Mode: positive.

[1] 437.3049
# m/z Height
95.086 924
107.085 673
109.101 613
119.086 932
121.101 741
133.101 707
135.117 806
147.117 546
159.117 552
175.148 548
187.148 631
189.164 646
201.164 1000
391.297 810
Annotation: Level 3: related to the [M+H-H2O]+ ion of enoxolone, CC1(C(=O)O)CCC2(C)CCC3(C)C(=CC(=O)C4C5(C)CCC(O)C(C)(C)C5CCC43C)C2C1, with -CH4 (-16.0313 Da). Ion formula C29H41O3+. The formula is firmer than the structure. Eluted at 4.9 min.
Peak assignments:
201.164 C15H21+
189.164 C14H21+
187.148 C14H19+
175.148 C13H19+
119.086 C9H11+
109.101 C8H13+
107.085 C8H11+
95.086 C7H11+

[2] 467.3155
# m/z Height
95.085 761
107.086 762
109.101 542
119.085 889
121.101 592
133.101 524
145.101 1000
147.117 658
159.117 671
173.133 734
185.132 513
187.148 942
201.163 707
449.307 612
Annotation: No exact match. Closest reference: enoxolone, CC1(C(=O)O)CCC2(C)CCC3(C)C(=CC(=O)C4C5(C)CCC(O)C(C)(C)C5CCC43C)C2C1 ([M+H-H2O]+ 453.3363), shifted by +13.9793 (+O -H2). Ion formula C30H43O4+. Suggests CH2 oxidized to a carbonyl. The formula is firmer than the structure. Eluted at 4.9 min.
Peak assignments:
201.163 C15H21+
187.148 C14H19+
185.132 C14H17+
173.133 C13H17+
119.085 C9H11+
109.101 C8H13+
107.086 C8H11+
95.085 C7H11+

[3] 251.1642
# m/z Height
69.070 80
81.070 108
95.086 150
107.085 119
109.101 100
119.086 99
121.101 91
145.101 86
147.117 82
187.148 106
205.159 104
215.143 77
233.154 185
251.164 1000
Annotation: Composition C15H23O3+; not identified further. Eluted at 4.9 min.
Peak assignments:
251.164 precursor
233.154 C15H21O2+ (loss of H2O)
215.143 C15H19O+ (loss of 2 H2O)
205.159 C14H21O+ (loss of CH2O2)
187.148 C14H19+ (loss of CH2O2 + H2O)
119.086 C9H11+ (loss of C6H12O3)
109.101 C8H13+ (loss of C7H10O3)
107.085 C8H11+ (loss of C7H12O3)
95.086 C7H11+ (loss of C8H12O3)
81.070 C6H9+ (loss of C9H14O3)
69.070 C5H9+ (loss of C10H14O3)

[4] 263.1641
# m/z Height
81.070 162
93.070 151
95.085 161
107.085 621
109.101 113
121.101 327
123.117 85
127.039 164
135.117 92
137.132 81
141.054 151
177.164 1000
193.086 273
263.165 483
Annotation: Composition C16H23O3+; not identified further. Eluted at 5.0 min.
Peak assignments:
263.165 precursor
193.086 C11H13O3+ (loss of C5H10)
177.164 C13H21+ (loss of C3H2O3)
141.054 C7H9O3+ (loss of C9H14)
137.132 C10H17+ (loss of C6H6O3)
127.039 C6H7O3+ (loss of C10H16)
123.117 C9H15+ (loss of C7H8O3)
109.101 C8H13+ (loss of C8H10O3)
107.085 C8H11+ (loss of C8H12O3)
95.085 C7H11+ (loss of C9H12O3)
93.070 C7H9+ (loss of C9H14O3)
81.070 C6H9+ (loss of C10H14O3)

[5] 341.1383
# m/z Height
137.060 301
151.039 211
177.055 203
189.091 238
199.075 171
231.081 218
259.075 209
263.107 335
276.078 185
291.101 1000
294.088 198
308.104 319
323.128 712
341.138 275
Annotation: Composition C20H21O5+; not identified further. Eluted at 5.0 min.
Peak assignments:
341.138 precursor
323.128 C20H19O4+ (loss of H2O)
308.104 C19H16O4+•
294.088 C18H14O4+•
291.101 C19H15O3+ (loss of CH6O2)
276.078 C18H12O3+•
263.107 C18H15O2+ (loss of C2H6O3)
259.075 C18H11O2+ (loss of C2H10O3)
231.081 C17H11O+ (loss of C3H10O4)
199.075 C13H11O2+ (loss of C7H10O3)
189.091 C12H13O2+ (loss of C8H8O3)
177.055 C10H9O3+ (loss of C10H12O2)
151.039 C8H7O3+ (loss of C12H14O2)
137.060 C8H9O2+

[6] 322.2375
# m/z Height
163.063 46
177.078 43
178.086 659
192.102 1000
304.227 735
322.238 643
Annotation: Likely formula C19H31NO3 ([M+H]+, ion C19H32NO3+). Eluted at 5.0 min.
Peak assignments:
322.238 precursor
304.227 C19H30NO2+ (loss of H2O)
192.102 C11H14NO2+ (loss of C8H18O)
178.086 C10H12NO2+ (loss of C9H20O)

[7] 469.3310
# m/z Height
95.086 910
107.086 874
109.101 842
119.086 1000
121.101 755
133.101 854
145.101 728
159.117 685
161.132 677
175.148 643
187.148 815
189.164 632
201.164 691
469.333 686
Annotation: Composition C30H45O4+; not identified further. Likely class: Prenol lipids. Eluted at 5.0 min.
Peak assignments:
469.333 precursor
201.164 C15H21+
189.164 C14H21+
187.148 C14H19+
175.148 C13H19+
161.132 C12H17+
119.086 C9H11+
109.101 C8H13+
107.086 C8H11+
95.086 C7H11+

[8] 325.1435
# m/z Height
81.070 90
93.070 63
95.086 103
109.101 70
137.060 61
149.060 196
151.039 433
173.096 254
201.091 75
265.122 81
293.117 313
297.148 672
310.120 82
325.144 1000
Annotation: Composition C20H21O4+; not identified further. Eluted at 5.0 min.
Peak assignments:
325.144 precursor
310.120 C19H18O4+•
297.148 C19H21O3+ (loss of CO)
293.117 C19H17O3+ (loss of CH4O)
265.122 C18H17O2+ (loss of C2H4O2)
201.091 C13H13O2+ (loss of C7H8O2)
173.096 C12H13O+ (loss of C8H8O3)
151.039 C8H7O3+ (loss of C12H14O)
149.060 C9H9O2+ (loss of C11H12O2)
137.060 C8H9O2+ (loss of C12H12O2)
109.101 C8H13+
95.086 C7H11+
93.070 C7H9+
81.070 C6H9+

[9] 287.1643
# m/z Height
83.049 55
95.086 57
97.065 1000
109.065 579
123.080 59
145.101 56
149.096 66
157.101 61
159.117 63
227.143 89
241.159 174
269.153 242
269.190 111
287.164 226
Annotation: Likely formula C18H22O3 ([M+H]+, ion C18H23O3+). Eluted at 5.1 min.
Peak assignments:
287.164 precursor
269.153 C18H21O2+ (loss of H2O)
241.159 C17H21O+ (loss of CH2O2)
227.143 C16H19O+ (loss of C2H4O2)
157.101 C12H13+ (loss of C6H10O3)
149.096 C10H13O+ (loss of C8H10O2)
123.080 C8H11O+ (loss of C10H12O2)
109.065 C7H9O+ (loss of C11H14O2)
97.065 C6H9O+ (loss of C12H14O2)
95.086 C7H11+ (loss of C11H12O3)
83.049 C5H7O+

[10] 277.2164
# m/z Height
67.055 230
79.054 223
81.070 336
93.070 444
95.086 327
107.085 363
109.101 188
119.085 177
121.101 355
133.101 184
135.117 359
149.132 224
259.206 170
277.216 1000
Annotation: Composition C18H29O2+; not identified further. Eluted at 5.1 min.
Peak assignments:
277.216 precursor
259.206 C18H27O+ (loss of H2O)
149.132 C11H17+ (loss of C7H12O2)
119.085 C9H11+ (loss of C9H18O2)
109.101 C8H13+ (loss of C10H16O2)
107.085 C8H11+ (loss of C10H18O2)
95.086 C7H11+ (loss of C11H18O2)
93.070 C7H9+ (loss of C11H20O2)
81.070 C6H9+ (loss of C12H20O2)
79.054 C6H7+ (loss of C12H22O2)
67.055 C5H7+

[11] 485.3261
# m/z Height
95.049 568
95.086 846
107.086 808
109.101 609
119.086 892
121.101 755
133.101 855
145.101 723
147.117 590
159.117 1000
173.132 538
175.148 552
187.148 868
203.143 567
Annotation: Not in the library, but it fragments like a known compound (CC1(C(=O)O)CCC2(C)CCC3(C)C(=C2C1)CC(=O)C1C2(C)CCC(=O)C(C)(C)C2CCC13C) offset by +15.9949 = +O. That gives C30H44O5 ([M+H]+). Most simply an extra oxygen (hydroxylated or oxidized form), position undetermined. Treat the relationship as a lead only. Eluted at 5.1 min.
Peak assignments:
203.143 C14H19O+
187.148 C14H19+
175.148 C13H19+
173.132 C13H17+
119.086 C9H11+
109.101 C8H13+
107.086 C8H11+
95.086 C7H11+
95.049 C6H7O+

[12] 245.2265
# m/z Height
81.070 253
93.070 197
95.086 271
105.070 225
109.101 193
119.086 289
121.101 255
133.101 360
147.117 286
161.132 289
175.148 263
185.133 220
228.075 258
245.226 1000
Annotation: Composition C18H29+; not identified further. Eluted at 5.1 min.
Peak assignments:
245.226 precursor
175.148 C13H19+ (loss of C5H10)
161.132 C12H17+ (loss of C6H12)
119.086 C9H11+ (loss of C9H18)
109.101 C8H13+ (loss of C10H16)
105.070 C8H9+ (loss of C10H20)
95.086 C7H11+ (loss of C11H18)
93.070 C7H9+ (loss of C11H20)
81.070 C6H9+ (loss of C12H20)

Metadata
Source given for the study: environmental samples
MS platform: Q Exactive
Sample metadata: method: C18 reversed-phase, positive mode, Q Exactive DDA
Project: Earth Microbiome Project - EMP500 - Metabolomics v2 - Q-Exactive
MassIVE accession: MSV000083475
